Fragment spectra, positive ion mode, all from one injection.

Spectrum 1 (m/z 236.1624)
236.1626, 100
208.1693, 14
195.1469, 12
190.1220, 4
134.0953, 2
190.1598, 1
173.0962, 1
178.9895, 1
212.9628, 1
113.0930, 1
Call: Unassigned. RT 3.6 min.

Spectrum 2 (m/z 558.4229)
117.0909, 100 <C6H13O2+>
175.1328, 43 <C9H19O3+>
184.0732, 29 <C9H12O4+•>
104.1070, 28
89.0598, 24 <C4H9O2+>
133.0859, 18
499.2430, 15
233.1744, 12 <C12H25O4+>
115.0755, 11 <C6H11O2+>
83.0854, 10 <C6H11+>
86.0963, 10
375.2499, 8
101.0963, 6 <C6H13O+>
541.3911, 6
87.0439, 5 <C4H7O2+>
91.9033, 5
97.1009, 5 <C7H13+>
415.1553, 5
81.0698, 4 <C6H9+>
99.0800, 4 <C6H11O+>
123.0412, 4
509.4084, 4
135.1022, 4
203.7694, 4
226.7563, 3
Call: Composition C27H60NO10+; not identified further. RT 3.9 min.

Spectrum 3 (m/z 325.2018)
307.1902, 100 <C18H27O4+>
279.1949, 40 <C17H27O3+>
325.1990, 34 <precursor>
263.2004, 28 <C17H27O2+>
141.0544, 24 <C7H9O3+>
121.1012, 21 <C9H13+>
107.0855, 19 <C8H11+>
123.0801, 18 <C8H11O+>
139.0755, 17 <C8H11O2+>
167.0701, 16 <C9H11O3+>
137.0597, 15 <C8H9O2+>
95.0856, 12 <C7H11+>
135.1167, 11 <C10H15+>
81.0700, 10 <C6H9+>
165.0911, 10 <C10H13O2+>
109.1013, 10 <C8H13+>
93.0699, 9 <C7H9+>
145.1013, 9 <C11H13+>
119.0853, 9 <C9H11+>
247.1691, 9 <C16H23O2+>
133.1010, 8
111.0437, 8 <C6H7O2+>
169.0863, 8 <C9H13O3+>
137.0956, 8 <C9H13O+>
163.1111, 7 <C11H15O+>
111.0805, 7 <C7H11O+>
109.0648, 7 <C7H9O+>
91.0542, 7 <C7H7+>
147.1165, 6 <C11H15+>
249.1833, 6
267.1583, 6 <C15H23O4+>
123.1170, 6 <C9H15+>
284.0981, 5
161.0963, 5 <C11H13O+>
105.0698, 5 <C8H9+>
289.1798, 5 <C18H25O3+>
Call: Composition C18H29O5+; not identified further. RT 4.0 min.

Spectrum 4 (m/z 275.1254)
275.1252, 100 <precursor>
217.0834, 53 <C11H14NaO3+>
210.9504, 13
228.9610, 6
84.9597, 3
107.0392, 1
252.1257, 1
177.8160, 1
Call: Composition C14H20NaO4+; not identified further. RT 3.3 min.

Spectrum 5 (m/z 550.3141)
184.0732, 100 <C5H15NO4P+>
104.1069, 68 <C5H14NO+>
550.3137, 20 <precursor>
86.0965, 17 <C5H12N+>
124.9997, 7 <C2H6O4P+>
532.3027, 5 <C26H47NO8P+>
Call: Composition C26H49NO9P+; not identified further. RT 3.8 min.

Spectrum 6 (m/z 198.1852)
91.0542, 100 <C7H7+>
140.1433, 49 <C9H18N+>
198.1850, 32 <precursor>
163.1479, 30 <C12H19+>
181.1583, 27 <C12H21O+>
83.0857, 23 <C6H11+>
97.1013, 20 <C7H13+>
107.0852, 11 <C8H11+>
174.9850, 10
81.0697, 10 <C6H9+>
114.0914, 8 <C6H12NO+>
156.9653, 8
121.1011, 8 <C9H13+>
97.0647, 8 <C6H9O+>
111.0804, 8 <C7H11O+>
181.1013, 8
126.9554, 7
100.0754, 6 <C5H10NO+>
106.0650, 6
139.0868, 6
115.9644, 5
141.1463, 5
84.0810, 5 <C5H10N+>
109.1008, 5 <C8H13+>
95.0857, 4 <C7H11+>
Call: Composition C12H24NO+; not identified further. RT 3.6 min.

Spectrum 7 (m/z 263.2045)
79.0214, 100 <C2H7OS+>
263.2038, 39 <precursor>
93.0369, 6 <C3H9OS+>
97.1012, 4
83.0856, 3
Call: Composition C14H31O2S+; not identified further. RT 4.0 min.
Structure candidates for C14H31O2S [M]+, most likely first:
  CCCCCCCCCCC(O)C[S+](C)(C)=O (in silico): 0.15
  C[S+](C)(=O)CCCCCCCCCCCCO (in silico): 0.03
  something else: 0.82

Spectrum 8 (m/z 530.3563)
89.0597, 100 <C4H9O2+>
133.0858, 66
177.1122, 21
87.0441, 17 <C4H7O2+>
143.1067, 7 <C8H15O2+>
101.0595, 5 <C5H9O2+>
85.0651, 4 <C5H9O+>
131.0704, 4
415.2531, 4
117.0910, 3
513.3270, 3
327.2007, 3
80.0547, 3
140.0679, 3
102.0674, 3
107.0703, 3
337.1512, 3
137.0632, 3
328.2648, 3
Call: Likely formula C24H48O11 ([M+NH4]+, ion C24H52NO11+). Class: Organooxygen compounds. RT 3.2 min.

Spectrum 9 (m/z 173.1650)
130.1589, 100 <C8H20N+>
173.1647, 97 <precursor>
117.1021, 21 <C5H13N2O+>
156.1382, 15 <C9H18NO+>
100.0756, 5 <C5H10NO+>
150.0140, 3
Call: Likely formula C9H20N2O ([M+H]+, ion C9H21N2O+). RT 3.5 min.
Structure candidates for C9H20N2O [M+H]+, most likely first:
  1,1-dibutylurea, CCCCN(CCCC)C(N)=O: 0.46
  something else: 0.54

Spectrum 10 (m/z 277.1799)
137.0596, 100 <C8H9O2+>
277.1786, 15 <precursor>
111.0440, 12 <C6H7O2+>
81.0701, 10 <C6H9+>
161.0958, 6 <C11H13O+>
231.1746, 6 <C16H23O+>
147.1163, 5 <C11H15+>
249.1851, 5 <C16H25O2+>
109.0646, 5 <C7H9O+>
175.1118, 4 <C12H15O+>
203.1793, 4 <C15H23+>
149.0963, 4 <C10H13O+>
133.1010, 4
107.0856, 4
121.1012, 4
93.0699, 3
95.0855, 3
135.1168, 3
125.0594, 3
151.0754, 3
165.0908, 3
213.1635, 3
123.1166, 3
135.0806, 2
163.1122, 2
79.0544, 2
Call: Composition C17H25O3+; not identified further. RT 4.1 min.

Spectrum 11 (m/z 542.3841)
104.1070, 100 <C5H14NO+>
542.3818, 27 <precursor>
184.0732, 17 <C5H15NO4P+>
86.0965, 10 <C5H12N+>
124.9999, 3
89.0597, 2
95.0855, 2
Call: Composition C26H57NO8P+; not identified further. Class: Glycerophospholipids. RT 3.8 min.

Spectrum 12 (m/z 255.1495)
199.0864, 100 <C12H11N2O+>
255.1492, 73 <precursor>
100.0757, 13 <C5H10NO+>
116.0529, 8
88.0214, 3
121.1012, 3
95.0854, 2
159.1170, 2
123.0800, 2
Call: Likely formula C16H18N2O ([M+H]+, ion C16H19N2O+). RT 3.5 min.

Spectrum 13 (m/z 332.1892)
248.1314, 100 <C11H22NO3S+>
169.1044, 32 <C10H17S+>
202.1257, 25 <C10H20NOS+>
184.1154, 21 <C10H18NS+>
167.0888, 13 <C10H15S+>
198.1487, 12 <C11H20NO2+>
186.1310, 10 <C10H20NS+>
296.1675, 10 <C16H26NO2S+>
270.1885, 8 <C15H28NOS+>
127.0575, 8 <C7H11S+>
102.0914, 5 <C5H12NO+>
150.1277, 3
141.0733, 3
332.1875, 3 <precursor>
114.0370, 3
93.0698, 3
133.1011, 2
230.1207, 2
155.0889, 2
135.1166, 2
Call: Likely formula C16H29NO4S ([M+H]+, ion C16H30NO4S+). RT 3.4 min.

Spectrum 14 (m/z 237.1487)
237.1483, 100 <precursor>
159.1167, 26 <C12H15+>
181.0855, 11 <C10H13O3+>
177.1270, 11 <C12H17O+>
219.1378, 9 <C14H19O2+>
163.0752, 5 <C10H11O2+>
191.1429, 4 <C13H19O+>
179.1058, 4 <C11H15O2+>
121.0651, 4 <C8H9O+>
109.0647, 4 <C7H9O+>
131.0856, 3 <C10H11+>
172.9763, 3
133.1004, 3
137.0597, 3 <C8H9O2+>
119.0852, 3 <C9H11+>
135.0800, 3 <C9H11O+>
99.0438, 3 <C5H7O2+>
135.1165, 3 <C10H15+>
173.1325, 3 <C13H17+>
153.0911, 2 <C9H13O2+>
161.0966, 2 <C11H13O+>
213.9218, 2
95.0489, 2 <C6H7O+>
81.0700, 2 <C6H9+>
137.0958, 2 <C9H13O+>
177.0916, 2 <C11H13O2+>
139.0751, 2 <C8H11O2+>
93.0703, 2 <C7H9+>
144.0928, 2
84.9441, 2
86.0966, 2
Call: Composition C14H21O3+; not identified further. RT 3.4 min.

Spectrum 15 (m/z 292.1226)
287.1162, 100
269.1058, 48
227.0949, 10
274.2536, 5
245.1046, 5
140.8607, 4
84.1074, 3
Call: Unassigned. RT 3.8 min.

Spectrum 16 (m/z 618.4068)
89.0597, 100 <C4H9O2+>
133.0856, 58
87.0441, 31 <C4H7O2+>
177.1118, 21
184.0727, 8
143.1065, 8 <C8H15O2+>
101.0597, 7 <C5H9O2+>
104.1071, 7
221.1382, 6 <C10H21O5+>
175.0968, 5 <C8H15O4+>
408.6915, 5
453.1280, 5
117.0906, 4 <C6H13O2+>
95.0692, 4
194.9032, 4
Call: Composition C28H60NO13+; not identified further. RT 3.3 min.

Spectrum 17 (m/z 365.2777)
365.2773, 100 <precursor>
307.2719, 52 <C17H36N2NaO+>
262.2141, 41 <C15H29NNaO+>
126.0525, 41 <C4H9NNaO2+>
240.2321, 23 <C15H30NO+>
141.1132, 1
Call: Lauramidopropyl betaine, CCCCCCCCCCCC(=O)NCCC[N+](C)(C)CC(=O)[O-] or a close isomer (C19H38N2O3, [M+Na]+). Class: Carboxylic acids and derivatives. RT 4.0 min.
Structure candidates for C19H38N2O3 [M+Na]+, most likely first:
  Lauramidopropyl betaine, CCCCCCCCCCCC(=O)NCCC[N+](C)(C)CC(=O)[O-]: 0.94
  something else: 0.06

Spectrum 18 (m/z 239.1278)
105.0334, 100 <C7H5O+>
163.0752, 82 <C10H11O2+>
179.1065, 15 <C11H15O2+>
161.0961, 5 <C11H13O+>
133.1010, 4
107.0855, 4
135.1167, 3
239.1267, 2 <precursor>
Call: Likely formula C13H18O4 ([M+H]+, ion C13H19O4+). Class: Benzene and substituted derivatives. RT 3.6 min.

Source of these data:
Sample origin: Tunicata
Acquired on: Q Exactive
Preparation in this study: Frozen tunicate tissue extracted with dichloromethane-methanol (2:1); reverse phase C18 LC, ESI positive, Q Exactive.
Run details: material: tunicate tissue; extract: dichloromethane-methanol (2:1); strain: Didemnum sp - Orange; method: C18 reverse phase, ESI positive, Q Exactive
Dataset: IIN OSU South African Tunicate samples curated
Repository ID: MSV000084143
